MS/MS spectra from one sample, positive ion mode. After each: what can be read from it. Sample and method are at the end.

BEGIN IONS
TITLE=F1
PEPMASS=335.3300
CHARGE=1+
95.085 105 C7H11+
97.065 99 C6H9O+
97.101 104 C7H13+
99.080 14 C6H11O+
107.085 69 C8H11+
109.101 204 C8H13+
111.080 32 C7H11O+
111.117 126 C8H15+
121.101 88 C9H13+
123.117 218 C9H15+
125.096 136 C8H13O+
125.132 52 C9H17+
135.117 53 C10H15+
137.132 94 C10H17+
139.111 40 C9H15O+
149.132 107 C11H17+
151.148 57 C11H19+
153.127 18 C10H17O+
163.148 44 C12H19+
165.163 41 C12H21+
167.143 133 C11H19O+
177.163 46 C13H21+
179.179 14 C13H23+
181.158 32 C12H21O+
191.179 105 C14H23+
193.195 11 C14H25+
205.195 24 C15H25+
209.189 22 C14H25O+
233.226 20 C17H29+
247.242 13 C18H31+
251.237 11 C17H31O+
261.256 11 C19H33+
277.288 16
291.304 14
317.320 92 C23H41+
335.330 999 precursor
END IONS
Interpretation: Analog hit: Lactobacillic acid | CCCCCCC1CC1CCCCCCCCCC(=O)O | [M+H-H2O]+ | delta +56.0626 | +C4H8. Ion formula C23H43O+. The scaffold is a hypothesis. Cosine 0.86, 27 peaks. RT 36.0 min.

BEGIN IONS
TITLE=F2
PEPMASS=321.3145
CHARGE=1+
93.070 11 C7H9+
95.085 99 C7H11+
97.065 18 C6H9O+
97.101 109 C7H13+
99.080 10 C6H11O+
107.085 15 C8H11+
109.101 95 C8H13+
111.080 27 C7H11O+
111.117 85 C8H15+
113.096 8 C7H13O+
121.101 51 C9H13+
123.117 74 C9H15+
125.096 15 C8H13O+
125.132 33 C9H17+
135.117 61 C10H15+
137.132 30 C10H17+
139.111 12 C9H15O+
149.132 53 C11H17+
151.148 17 C11H19+
163.148 32 C12H19+
165.163 14 C12H21+
177.163 18 C13H21+
191.179 16 C14H23+
205.195 12 C15H25+
207.209 11 C15H27+
219.210 9 C16H27+
233.226 10 C17H29+
247.241 10 C18H31+
303.304 200 C22H39+
321.314 999 precursor
END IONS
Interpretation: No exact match. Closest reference: Lactobacillic acid, CCCCCCC1CC1CCCCCCCCCC(=O)O ([M+H-H2O]+ 279.2682), shifted by +42.0470 (+C3H6). Ion formula C22H41O+. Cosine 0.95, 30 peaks. RT 38.4 min.

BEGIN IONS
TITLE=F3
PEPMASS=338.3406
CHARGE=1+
95.085 123 C7H11+
97.065 40 C6H9O+
97.101 197 C7H13+
100.076 70 C5H10NO+
107.085 41 C8H11+
109.101 105 C8H13+
111.080 56 C7H11O+
111.117 141 C8H15+
114.091 130 C6H12NO+
121.101 94 C9H13+
123.117 76 C9H15+
125.096 59 C8H13O+
125.132 56 C9H17+
128.107 117 C7H14NO+
135.117 137 C10H15+
137.132 46 C10H17+
139.111 58 C9H15O+
142.122 85 C8H16NO+
149.132 125 C11H17+
153.127 51 C10H17O+
156.138 67 C9H18NO+
163.148 84 C12H19+
170.154 62 C10H20NO+
177.163 57 C13H21+
184.169 51 C11H22NO+
191.179 47
198.185 47 C12H24NO+
212.201 47 C13H26NO+
226.216 48 C14H28NO+
240.232 46 C15H30NO+
254.247 47 C16H32NO+
268.263 39 C17H34NO+
282.279 39 C18H36NO+
303.304 346 C22H39+
321.315 378 C22H41O+
338.341 999 precursor
END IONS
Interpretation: Ion C22H44NO+, likely [M+H]+ of C22H43NO; structure open. Class: Fatty Acyls. RT 38.0 min.

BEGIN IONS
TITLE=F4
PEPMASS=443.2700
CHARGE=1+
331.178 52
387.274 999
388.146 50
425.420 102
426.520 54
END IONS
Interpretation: Not annotated. RT 39.2 min.

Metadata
Species: Homo sapiens
Instrument: LTQ Orbitrap Velos
Study design: Lipidomics of primary human lung fibroblasts infected with recombinant MERS coronavirus (icMERS-CoV) or mock-infected, sampled over a 0 to 48 h time course. The design aims to capture host lipid responses to infection.
Time: 48 h
Method: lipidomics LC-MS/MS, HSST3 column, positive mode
Treatment: mock infection (control)
Material: primary lung fibroblasts
Data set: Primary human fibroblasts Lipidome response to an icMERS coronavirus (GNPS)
